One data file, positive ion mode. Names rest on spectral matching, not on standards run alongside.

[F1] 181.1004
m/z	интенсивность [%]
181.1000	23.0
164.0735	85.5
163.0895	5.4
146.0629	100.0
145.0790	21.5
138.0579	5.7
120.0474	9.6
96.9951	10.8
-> Ion formula C6H17N2O2S+; adduct and structure open. RT 34 s.
Annotated peaks: 181.1000 C6H17N2O2S+ precursor; 164.0735 C6H14NO2S+ (NH3 lost); 163.0895 C6H15N2OS+ (H2O lost); 146.0629 C6H12NOS+ (H2O + NH3 lost); 145.0790 C6H13N2S+ (2 H2O lost); 138.0579 C4H12NO2S+ (C2H5N lost); 120.0474 C4H10NOS+ (C2H7NO lost)

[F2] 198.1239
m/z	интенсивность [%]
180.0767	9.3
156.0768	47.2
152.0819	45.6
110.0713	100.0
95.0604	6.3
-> Likely formula C9H15N3O2 ([M+H]+, ion C9H16N3O2+). Class: Carboxylic acids and derivatives. RT 38 s.
Annotated peaks: 156.0768 C6H10N3O2+ (C3H6 lost); 152.0819 C7H10N3O+ (C2H6O lost); 110.0713 C5H8N3+ (C4H8O2 lost); 95.0604 C5H7N2+ (C4H9NO2 lost)

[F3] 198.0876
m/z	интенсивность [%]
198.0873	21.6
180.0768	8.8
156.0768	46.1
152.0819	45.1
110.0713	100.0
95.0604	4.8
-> C8H11N3O3, seen as [M+H]+. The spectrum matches N-Acetylhistidine, [nH]1cncc1CC(NC(C)=O)C(=O)O (MSI level 2). No standard was run, so an isomer is possible. Class: Organic acids and derivatives > Carboxylic acids and derivatives. RT 40 s.
Annotated peaks: 198.0873 C8H12N3O3+ precursor; 180.0768 C8H10N3O2+ (H2O lost); 156.0768 C6H10N3O2+ (C2H2O lost); 152.0819 C7H10N3O+ (CH2O2 lost); 110.0713 C5H8N3+ histidine immonium; 95.0604 C5H7N2+ (C3H5NO3 lost)

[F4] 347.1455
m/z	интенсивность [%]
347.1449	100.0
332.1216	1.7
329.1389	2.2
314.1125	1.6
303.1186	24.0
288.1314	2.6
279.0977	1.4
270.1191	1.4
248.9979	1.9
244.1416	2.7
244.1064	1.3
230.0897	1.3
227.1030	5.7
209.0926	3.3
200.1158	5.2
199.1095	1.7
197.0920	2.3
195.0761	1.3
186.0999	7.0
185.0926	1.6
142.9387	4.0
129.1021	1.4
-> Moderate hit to Porphyra-334, COC1=C(NC(C(=O)O)C(C)O)CC(O)(CO)CC1=NCC(=O)O; C14H22N2O8 as [M+H]+. The formula is firmer than the structure. Compound class: Organic acids and derivatives > Carboxylic acids and derivatives. RT 46 s.
Annotated peaks: 347.1449 C14H23N2O8+ precursor; 303.1186 C12H19N2O7+ (C2H4O lost); 288.1314 C12H20N2O6+•; 270.1191 C9H20NO8+ (C5H3N lost); 227.1030 C10H15N2O4+ (C4H8O4 lost); 209.0926 C10H13N2O3+ (C4H10O5 lost); 197.0920 C9H13N2O3+ (C5H10O5 lost); 195.0761 C9H11N2O3+ (C5H12O5 lost); 185.0926 C8H13N2O3+ (C6H10O5 lost)

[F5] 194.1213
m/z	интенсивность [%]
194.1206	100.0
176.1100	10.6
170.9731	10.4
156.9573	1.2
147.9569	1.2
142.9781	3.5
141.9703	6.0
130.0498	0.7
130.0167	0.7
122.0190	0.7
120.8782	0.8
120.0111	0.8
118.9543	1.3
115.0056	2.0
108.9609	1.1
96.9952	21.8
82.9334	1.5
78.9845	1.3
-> No annotation. RT 46 s.

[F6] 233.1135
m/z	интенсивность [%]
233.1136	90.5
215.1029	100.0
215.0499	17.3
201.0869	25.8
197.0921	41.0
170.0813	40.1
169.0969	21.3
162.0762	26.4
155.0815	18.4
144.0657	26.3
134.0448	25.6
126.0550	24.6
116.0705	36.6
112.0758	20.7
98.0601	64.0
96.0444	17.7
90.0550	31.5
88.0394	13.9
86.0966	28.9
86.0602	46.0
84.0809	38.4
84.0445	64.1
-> Likely formula C9H16N2O5 ([M+H]+, ion C9H17N2O5+). RT 53 s.
Annotated peaks: 233.1136 C9H17N2O5+ precursor; 215.1029 C9H15N2O4+ (H2O lost); 201.0869 C8H13N2O4+ (CH4O lost); 197.0921 C9H13N2O3+ (2 H2O lost); 170.0813 C8H12NO3+ (CH5NO2 lost); 169.0969 C8H13N2O2+ (CH2O2 + H2O lost); 162.0762 C6H12NO4+ (C3H5NO lost); 155.0815 C7H11N2O2+ (C2H6O3 lost); 144.0657 C6H10NO3+ (C3H7NO2 lost); 134.0448 C4H8NO4+ (C5H9NO lost); 126.0550 C6H8NO2+ (C3H9NO3 lost); 116.0705 C5H10NO2+ (C4H7NO3 lost); 112.0758 C6H10NO+ (C3H7NO4 lost); 98.0601 C5H8NO+ (C4H9NO4 lost); 96.0444 C5H6NO+ (C4H11NO4 lost); 90.0550 C3H8NO2+ (C6H9NO3 lost); 88.0394 C3H6NO2+ (C6H11NO3 lost); 86.0966 C5H12N+ (C4H5NO5 lost); 86.0602 C4H8NO+ (C5H9NO4 lost); 84.0809 C5H10N+ (C4H7NO5 lost); 84.0445 C4H6NO+ (C5H11NO4 lost)

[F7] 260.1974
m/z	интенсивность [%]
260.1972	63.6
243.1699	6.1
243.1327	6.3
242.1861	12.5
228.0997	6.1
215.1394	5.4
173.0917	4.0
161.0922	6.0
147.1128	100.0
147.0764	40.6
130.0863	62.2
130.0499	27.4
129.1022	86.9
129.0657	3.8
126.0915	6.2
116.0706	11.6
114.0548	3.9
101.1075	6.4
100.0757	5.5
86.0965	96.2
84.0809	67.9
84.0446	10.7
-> Likely formula C12H25N3O3 ([M+H]+, ion C12H26N3O3+). Class: Carboxylic acids and derivatives. RT 53 s.
Ranked candidates for C12H25N3O3 [M+H]+: leucyllysine, CC(C)CC(N)C(=O)NC(CCCCN)C(=O)O, p=0.13; isoleucyl-lysine, CCC(C)C(N)C(=O)NC(CCCCN)C(=O)O, p=0.04; none of these, p=0.83
Annotated peaks: 260.1972 C12H26N3O3+ precursor; 243.1699 C12H23N2O3+ (NH3 lost); 242.1861 C12H24N3O2+ (H2O lost); 215.1394 C10H19N2O3+ (C2H7N lost); 161.0922 C6H13N2O3+ (C6H13N lost); 147.1128 C6H15N2O2+ (C6H11NO lost); 147.0764 C5H11N2O3+ (C7H15N lost); 130.0863 C6H12NO2+ (C6H14N2O lost); 130.0499 C5H8NO3+ (C7H18N2 lost); 129.1022 C6H13N2O+ (C6H13NO2 lost); 126.0915 C7H12NO+ (C5H14N2O2 lost); 116.0706 C5H10NO2+ (C7H16N2O lost); 101.1075 C5H13N2+ (C7H13NO3 lost); 100.0757 C5H10NO+ (C7H16N2O2 lost); 86.0965 C5H12N+ (C7H14N2O3 lost); 84.0809 C5H10N+ (C7H16N2O3 lost); 84.0446 C4H6NO+ (C8H20N2O2 lost)

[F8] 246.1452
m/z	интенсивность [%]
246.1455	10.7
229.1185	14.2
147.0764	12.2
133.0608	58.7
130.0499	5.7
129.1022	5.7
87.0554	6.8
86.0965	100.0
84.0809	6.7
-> Likely formula C10H19N3O4 ([M+H]+, ion C10H20N3O4+). Class: Carboxylic acids and derivatives. RT 54 s.
Ranked candidates for C10H19N3O4 [M+H]+: leucylasparagine, CC(C)CC(N)C(=O)NC(CC(N)=O)C(=O)O, p=0.09; Ile-Asn, CCC(C)C(N)C(=O)NC(CC(N)=O)C(=O)O, p=0.04; none of these, p=0.87
Annotated peaks: 246.1455 C10H20N3O4+ precursor; 229.1185 C10H17N2O4+ (NH3 lost); 147.0764 C5H11N2O3+ (C5H9NO lost); 133.0608 C4H9N2O3+ (C6H11NO lost); 130.0499 C5H8NO3+ (C5H12N2O lost); 129.1022 C6H13N2O+ (C4H7NO3 lost); 87.0554 C3H7N2O+ (C7H13NO3 lost); 86.0965 C5H12N+ (C5H8N2O4 lost); 84.0809 C5H10N+ (C5H10N2O4 lost)

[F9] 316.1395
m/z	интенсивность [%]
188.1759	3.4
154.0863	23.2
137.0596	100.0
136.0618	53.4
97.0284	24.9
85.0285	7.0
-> Likely formula C14H21NO7 ([M+H]+, ion C14H22NO7+). RT 55 s.
Annotated peaks: 154.0863 C8H12NO2+ (C6H10O5 lost); 137.0596 C8H9O2+ (C6H13NO5 lost); 97.0284 C5H5O2+; 85.0285 C4H5O2+

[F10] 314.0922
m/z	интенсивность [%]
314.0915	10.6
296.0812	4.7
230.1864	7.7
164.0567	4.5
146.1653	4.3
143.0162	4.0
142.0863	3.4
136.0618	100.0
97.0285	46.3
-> [M+H]+ of C11H15N5O4S. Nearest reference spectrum 5'-Deoxy-5'-(methylsulfinyl)adenosine, CS(=O)CC1OC(n2cnc3c(N)ncnc32)C(O)C1O; the fit is partial, so an isomer is as likely. Belongs to Nucleosides, nucleotides, and analogues / 5'-deoxyribonucleosides. RT 56 s.
Annotated peaks: 314.0915 C11H16N5O4S+ precursor; 164.0567 C6H6N5O+ (C5H10O3S lost); 143.0162 C6H7O2S+ (C5H9N5O2 lost); 136.0618 C5H6N5+ (C6H10O4S lost); 97.0285 C5H5O2+

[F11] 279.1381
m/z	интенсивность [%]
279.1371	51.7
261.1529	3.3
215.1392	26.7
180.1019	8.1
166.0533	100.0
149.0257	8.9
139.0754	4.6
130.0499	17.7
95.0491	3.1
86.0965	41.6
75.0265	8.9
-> Likely formula C11H22N2O4S ([M+H]+, ion C11H23N2O4S+). Class: Carboxylic acids and derivatives. RT 57 s.
Ranked candidates for C11H22N2O4S [M+H]+: Ile-Met(O), CCC(C)C(N)C(=O)NC(CC[S+](C)[O-])C(=O)O, p=0.39; CC(C)CC(N)C(=O)NC(CCS(C)=O)C(=O)O, p=0.18; none of these, p=0.43
Annotated peaks: 279.1371 C11H23N2O4S+ precursor; 215.1392 C10H19N2O3+ (CH4OS lost); 180.1019 C10H14NO2+ (CH9NO2S lost); 166.0533 C5H12NO3S+ (C6H11NO lost); 139.0754 C8H11O2+ (C3H12N2O2S lost); 130.0499 C5H8NO3+ (C6H15NOS lost); 86.0965 C5H12N+ (C6H11NO4S lost); 75.0265 C3H7S+

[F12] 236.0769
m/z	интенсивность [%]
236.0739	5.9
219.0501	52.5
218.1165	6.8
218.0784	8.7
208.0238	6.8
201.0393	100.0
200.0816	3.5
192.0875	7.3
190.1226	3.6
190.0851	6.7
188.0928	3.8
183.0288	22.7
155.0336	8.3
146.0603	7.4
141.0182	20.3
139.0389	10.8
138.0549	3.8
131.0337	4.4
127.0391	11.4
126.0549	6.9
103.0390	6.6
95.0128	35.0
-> Ion formula C8H14NO7+; adduct and structure open. RT 63 s.
Annotated peaks: 236.0739 C8H14NO7+ precursor; 219.0501 C8H11O7+ (NH3 lost); 201.0393 C8H9O6+ (H2O + NH3 lost); 192.0875 C7H14NO5+ (CO2 lost); 183.0288 C8H7O5+ (2 H2O + NH3 lost); 155.0336 C7H7O4+ (CH7NO3 lost); 141.0182 C6H5O4+ (C2H9NO3 lost); 139.0389 C7H7O3+ (CH7NO4 lost); 131.0337 C5H7O4+ (C3H7NO3 lost); 127.0391 C6H7O3+ (C2H7NO4 lost); 103.0390 C4H7O3+ (C4H7NO4 lost); 95.0128 C5H3O2+ (C3H11NO5 lost)

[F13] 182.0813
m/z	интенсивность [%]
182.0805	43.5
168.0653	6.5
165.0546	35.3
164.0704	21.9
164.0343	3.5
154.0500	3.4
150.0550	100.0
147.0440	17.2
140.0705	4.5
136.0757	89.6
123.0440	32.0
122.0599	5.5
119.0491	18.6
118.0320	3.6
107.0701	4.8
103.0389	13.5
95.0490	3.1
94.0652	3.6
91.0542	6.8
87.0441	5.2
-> Ion formula C9H12NO3+; adduct and structure open. RT 68 s.
Annotated peaks: 182.0805 C9H12NO3+ precursor; 168.0653 C8H10NO3+ (CH2 lost); 165.0546 C9H9O3+ (NH3 lost); 164.0704 C9H10NO2+ (H2O lost); 150.0550 C8H8NO2+ (CH4O lost); 147.0440 C9H7O2+ (H2O + NH3 lost); 140.0705 C7H10NO2+ (C2H2O lost); 136.0757 C8H10NO+ (CH2O2 lost); 123.0440 C7H7O2+ (C2H5NO lost); 122.0599 C7H8NO+ (C2H4O2 lost); 119.0491 C8H7O+ (CH5NO2 lost); 103.0389 C4H7O3+ (C5H5N lost); 91.0542 C7H7+ (C2H5NO3 lost); 87.0441 C4H7O2+ (C5H5NO lost)

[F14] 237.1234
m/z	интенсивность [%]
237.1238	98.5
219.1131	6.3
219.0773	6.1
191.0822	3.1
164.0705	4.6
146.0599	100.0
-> Ion formula C12H17N2O3+; adduct and structure open. RT 69 s.
Annotated peaks: 237.1238 C12H17N2O3+ precursor; 219.1131 C12H15N2O2+ (H2O lost); 164.0705 C9H10NO2+ (C3H7NO lost); 146.0599 C9H8NO+ (C3H9NO2 lost)

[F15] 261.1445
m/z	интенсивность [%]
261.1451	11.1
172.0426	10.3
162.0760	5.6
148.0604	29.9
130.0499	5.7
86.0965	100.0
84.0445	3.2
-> C11H20N2O5, [M+H]+: Leu-Glu or an isomer (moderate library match). CC(C)CC(N)C(=O)NC(CCC(=O)O)C(=O)O Alternative with the same formula: Isoleucylglutamate (CCC(C)C(N)C(=O)NC(CCC(=O)O)C(=O)O). Belongs to Carboxylic acids and derivatives. RT 71 s.
Annotated peaks: 261.1451 C11H21N2O5+ precursor; 162.0760 C6H12NO4+ (C5H9NO lost); 148.0604 C5H10NO4+ (C6H11NO lost); 130.0499 C5H8NO3+ (C6H13NO2 lost); 86.0965 C5H12N+ (C6H9NO5 lost); 84.0445 C4H6NO+ (C7H15NO4 lost)

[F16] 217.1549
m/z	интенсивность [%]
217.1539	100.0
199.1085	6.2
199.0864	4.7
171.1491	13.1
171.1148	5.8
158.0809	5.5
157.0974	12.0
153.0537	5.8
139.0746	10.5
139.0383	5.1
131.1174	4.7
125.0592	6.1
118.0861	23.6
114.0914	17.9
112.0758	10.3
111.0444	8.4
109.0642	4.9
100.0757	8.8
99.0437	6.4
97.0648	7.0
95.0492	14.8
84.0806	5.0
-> Likely formula C10H20N2O3 ([M+H]+, ion C10H21N2O3+). Class: Carboxylic acids and derivatives. RT 75 s.
Annotated peaks: 217.1539 C10H21N2O3+ precursor; 171.1491 C9H19N2O+ (CH2O2 lost); 158.0809 C7H12NO3+ (C3H9N lost); 157.0974 C7H13N2O2+ (C3H8O lost); 139.0746 C8H11O2+ (C2H10N2O lost); 131.1174 C6H15N2O+ (C4H6O2 lost); 125.0592 C7H9O2+ (C3H12N2O lost); 118.0861 C5H12NO2+ (C5H9NO lost); 114.0914 C6H12NO+ (C4H9NO2 lost); 112.0758 C6H10NO+ (C4H11NO2 lost); 111.0444 C6H7O2+ (C4H14N2O lost); 109.0642 C7H9O+ (C3H12N2O2 lost); 100.0757 C5H10NO+ (C5H11NO2 lost); 99.0437 C5H7O2+ (C5H14N2O lost); 97.0648 C6H9O+ (C4H12N2O2 lost); 95.0492 C6H7O+ (C4H14N2O2 lost); 84.0806 C5H10N+ (C5H11NO3 lost)

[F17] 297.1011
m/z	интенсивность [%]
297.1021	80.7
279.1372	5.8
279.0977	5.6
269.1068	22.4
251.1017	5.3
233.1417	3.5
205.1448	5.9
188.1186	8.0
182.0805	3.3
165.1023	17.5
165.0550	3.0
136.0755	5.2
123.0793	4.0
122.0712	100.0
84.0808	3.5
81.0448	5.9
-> Ion formula C12H17N4O3S+; adduct and structure open. Class: Diazines. RT 76 s.
Annotated peaks: 297.1021 C12H17N4O3S+ precursor; 269.1068 C11H17N4O2S+ (CO lost); 205.1448 C11H17N4+ (CO3S lost); 188.1186 C11H14N3+ (CH3NO3S lost); 165.1023 C9H13N2O+ (C3H4N2O2S lost); 136.0755 C8H10NO+ (C4H7N3O2S lost); 122.0712 C6H8N3+ (C6H9NO3S lost); 81.0448 C4H5N2+

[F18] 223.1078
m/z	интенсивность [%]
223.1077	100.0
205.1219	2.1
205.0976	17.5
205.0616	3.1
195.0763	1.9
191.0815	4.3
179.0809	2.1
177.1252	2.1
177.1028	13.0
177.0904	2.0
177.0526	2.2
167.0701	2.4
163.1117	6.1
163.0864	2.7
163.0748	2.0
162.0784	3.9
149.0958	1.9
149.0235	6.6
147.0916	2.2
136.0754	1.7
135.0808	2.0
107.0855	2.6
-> Ion formula C11H15N2O3+; adduct and structure open. RT 77 s.
Annotated peaks: 223.1077 C11H15N2O3+ precursor; 205.0976 C11H13N2O2+ (H2O lost); 195.0763 C9H11N2O3+ (C2H4 lost); 191.0815 C10H11N2O2+ (CH4O lost); 179.0809 C9H11N2O2+ (C2H4O lost); 177.1028 C10H13N2O+ (CH2O2 lost); 167.0701 C9H11O3+ (C2H4N2 lost); 163.0864 C9H11N2O+ (C2H4O2 lost); 163.0748 C10H11O2+ (CH4N2O lost); 162.0784 C9H10N2O+•; 149.0958 C10H13O+ (CH2N2O2 lost); 149.0235 C8H5O3+ (C3H10N2 lost); 147.0916 C9H11N2+ (C2H4O3 lost); 136.0754 C8H10NO+ (C3H5NO2 lost); 135.0808 C9H11O+ (C2H4N2O2 lost); 107.0855 C8H11+ (C3H4N2O3 lost)

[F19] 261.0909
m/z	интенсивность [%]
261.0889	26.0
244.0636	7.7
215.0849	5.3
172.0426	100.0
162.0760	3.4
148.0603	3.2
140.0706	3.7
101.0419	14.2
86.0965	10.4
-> Likely formula C10H16N2O4S ([M+H]+, ion C10H17N2O4S+). Class: Carboxylic acids and derivatives. RT 81 s.
Annotated peaks: 261.0889 C10H17N2O4S+ precursor; 244.0636 C10H14NO4S+ (NH3 lost); 215.0849 C9H15N2O2S+ (CH2O2 lost); 172.0426 C7H10NO2S+ (C3H7NO2 lost); 101.0419 C5H9S+ (C5H8N2O4 lost); 86.0965 C5H12N+ (C5H5NO4S lost)

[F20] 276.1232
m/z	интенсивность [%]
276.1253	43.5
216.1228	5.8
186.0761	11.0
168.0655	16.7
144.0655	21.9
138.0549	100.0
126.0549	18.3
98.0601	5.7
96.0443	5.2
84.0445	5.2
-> Ion formula C15H18NO4+; adduct and structure open. RT 90 s.
Annotated peaks: 276.1253 C15H18NO4+ precursor; 186.0761 C8H12NO4+ (C7H6 lost); 168.0655 C8H10NO3+ (C7H8O lost); 144.0655 C6H10NO3+ (C9H8O lost); 138.0549 C7H8NO2+ (C8H10O2 lost); 126.0549 C6H8NO2+ (C9H10O2 lost); 98.0601 C5H8NO+ (C10H10O3 lost); 96.0443 C5H6NO+ (C10H12O3 lost); 84.0445 C4H6NO+ (C11H12O3 lost)

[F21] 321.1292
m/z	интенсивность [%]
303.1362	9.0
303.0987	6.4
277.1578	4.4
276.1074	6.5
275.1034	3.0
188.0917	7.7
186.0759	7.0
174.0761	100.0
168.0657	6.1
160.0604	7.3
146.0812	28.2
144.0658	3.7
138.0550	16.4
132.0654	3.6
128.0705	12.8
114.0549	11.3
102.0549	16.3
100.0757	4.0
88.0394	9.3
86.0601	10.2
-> Likely formula C12H20N2O8 ([M+H]+, ion C12H21N2O8+). Class: Carboxylic acids and derivatives. RT 96 s.
Ranked candidates for C12H20N2O8 [M+H]+: COC(=O)CN(CCN(CC(=O)O)CC(=O)OC)CC(=O)O, p=0.15; CC(C(=O)O)N(CCN(CC(=O)O)C(C)C(=O)O)CC(=O)O, p=0.07; O=C(O)CCN(CCN(CCC(=O)O)CC(=O)O)CC(=O)O, p=0.04; none of these, p=0.74
Annotated peaks: 276.1074 C11H18NO7+ (CH3NO lost); 188.0917 C8H14NO4+ (C4H7NO4 lost); 186.0759 C8H12NO4+ (C4H9NO4 lost); 174.0761 C7H12NO4+ (C5H9NO4 lost); 168.0657 C8H10NO3+ (C4H11NO5 lost); 160.0604 C6H10NO4+ (C6H11NO4 lost); 146.0812 C6H12NO3+ (C6H9NO5 lost); 138.0550 C7H8NO2+ (C5H13NO6 lost); 128.0705 C6H10NO2+ (C6H11NO6 lost); 114.0549 C5H8NO2+; 102.0549 C4H8NO2+; 100.0757 C5H10NO+; 88.0394 C3H6NO2+; 86.0601 C4H8NO+

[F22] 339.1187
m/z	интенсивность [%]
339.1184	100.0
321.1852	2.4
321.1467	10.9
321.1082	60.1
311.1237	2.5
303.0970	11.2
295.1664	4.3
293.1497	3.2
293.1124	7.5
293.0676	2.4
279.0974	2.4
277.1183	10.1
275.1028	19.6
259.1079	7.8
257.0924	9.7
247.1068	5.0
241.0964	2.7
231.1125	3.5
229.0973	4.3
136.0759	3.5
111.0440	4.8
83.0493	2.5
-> Ion formula C15H19N2O7+; adduct and structure open. RT 98 s.
Annotated peaks: 339.1184 C15H19N2O7+ precursor; 321.1082 C15H17N2O6+ (H2O lost); 311.1237 C14H19N2O6+ (CO lost); 303.0970 C15H15N2O5+ (2 H2O lost); 293.1124 C14H17N2O5+ (CH2O2 lost); 279.0974 C13H15N2O5+ (C2H4O2 lost); 277.1183 C14H17N2O4+ (CH2O3 lost); 275.1028 C14H15N2O4+ (CH2O2 + H2O lost); 259.1079 C14H15N2O3+ (CH4O4 lost); 257.0924 C14H13N2O3+ (CH6O4 lost); 247.1068 C13H15N2O3+ (C2H4O4 lost); 241.0964 C14H13N2O2+ (CH6O5 lost); 231.1125 C13H15N2O2+ (C2H4O5 lost); 229.0973 C13H13N2O2+ (C2H6O5 lost); 136.0759 C8H10NO+; 111.0440 C6H7O2+; 83.0493 C5H7O+

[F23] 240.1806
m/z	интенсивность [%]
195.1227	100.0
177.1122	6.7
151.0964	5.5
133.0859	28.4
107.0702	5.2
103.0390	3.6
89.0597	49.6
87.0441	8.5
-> Likely formula C10H22O5 ([M+NH4]+, ion C10H26NO5+). Class: Organooxygen compounds. RT 102 s.
Ranked candidates for C10H22O5 [M+NH4]+: 3,6,9,12-Tetraoxatetradecan-1-ol, CCOCCOCCOCCOCCO, p=0.43; none of these, p=0.57
Annotated peaks: 195.1227 C8H19O5+ (C2H7N lost); 177.1122 C8H17O4+ (C2H9NO lost); 151.0964 C6H15O4+ (C4H11NO lost); 107.0702 C4H11O3+ (C6H15NO2 lost); 89.0597 C4H9O2+ (C6H17NO3 lost); 87.0441 C4H7O2+ (C6H19NO3 lost)

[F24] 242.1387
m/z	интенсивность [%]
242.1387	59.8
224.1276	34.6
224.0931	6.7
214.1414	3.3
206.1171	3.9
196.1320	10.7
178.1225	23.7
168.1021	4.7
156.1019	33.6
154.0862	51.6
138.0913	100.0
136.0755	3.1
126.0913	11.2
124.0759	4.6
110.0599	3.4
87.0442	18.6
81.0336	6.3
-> Likely formula C12H19NO4 ([M+H]+, ion C12H20NO4+). RT 114 s.
Annotated peaks: 242.1387 C12H20NO4+ precursor; 224.1276 C12H18NO3+ (H2O lost); 178.1225 C11H16NO+ (CH2O2 + H2O lost); 168.1021 C9H14NO2+ (C3H6O2 lost); 156.1019 C8H14NO2+ (C4H6O2 lost); 154.0862 C8H12NO2+ (C4H8O2 lost); 138.0913 C8H12NO+ (C4H8O3 lost); 126.0913 C7H12NO+ (C5H8O3 lost); 124.0759 C7H10NO+ (C5H10O3 lost); 87.0442 C4H7O2+ (C8H13NO2 lost); 81.0336 C5H5O+ (C7H15NO3 lost)

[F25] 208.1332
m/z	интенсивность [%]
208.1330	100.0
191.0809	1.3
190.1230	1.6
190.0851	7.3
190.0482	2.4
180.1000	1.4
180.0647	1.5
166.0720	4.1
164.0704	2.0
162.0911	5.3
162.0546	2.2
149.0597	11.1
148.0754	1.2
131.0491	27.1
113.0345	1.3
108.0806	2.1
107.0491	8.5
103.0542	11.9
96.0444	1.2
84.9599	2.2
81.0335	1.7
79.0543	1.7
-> Ion formula C12H18NO2+; adduct and structure open. RT 116 s.
Annotated peaks: 208.1330 C12H18NO2+ precursor; 190.1230 C12H16NO+ (H2O lost); 164.0704 C9H10NO2+ (C3H8 lost); 162.0911 C10H12NO+ (C2H6O lost); 149.0597 C9H9O2+ (C3H9N lost); 148.0754 C9H10NO+ (C3H8O lost); 131.0491 C9H7O+ (C3H11NO lost); 108.0806 C7H10N+ (C5H8O2 lost); 107.0491 C7H7O+ (C5H11NO lost); 103.0542 C8H7+ (C4H11NO2 lost); 96.0444 C5H6NO+ (C7H12O lost); 81.0335 C5H5O+ (C7H13NO lost); 79.0543 C6H7+ (C6H11NO2 lost)

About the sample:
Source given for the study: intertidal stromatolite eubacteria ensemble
MS platform: Q Exactive
Study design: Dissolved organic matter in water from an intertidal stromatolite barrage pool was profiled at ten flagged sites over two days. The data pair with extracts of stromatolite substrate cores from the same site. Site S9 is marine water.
Site: S10
Method: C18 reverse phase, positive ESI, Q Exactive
Setting: stromatolite barrage pool
Material: pool water (dissolved organic matter)
Data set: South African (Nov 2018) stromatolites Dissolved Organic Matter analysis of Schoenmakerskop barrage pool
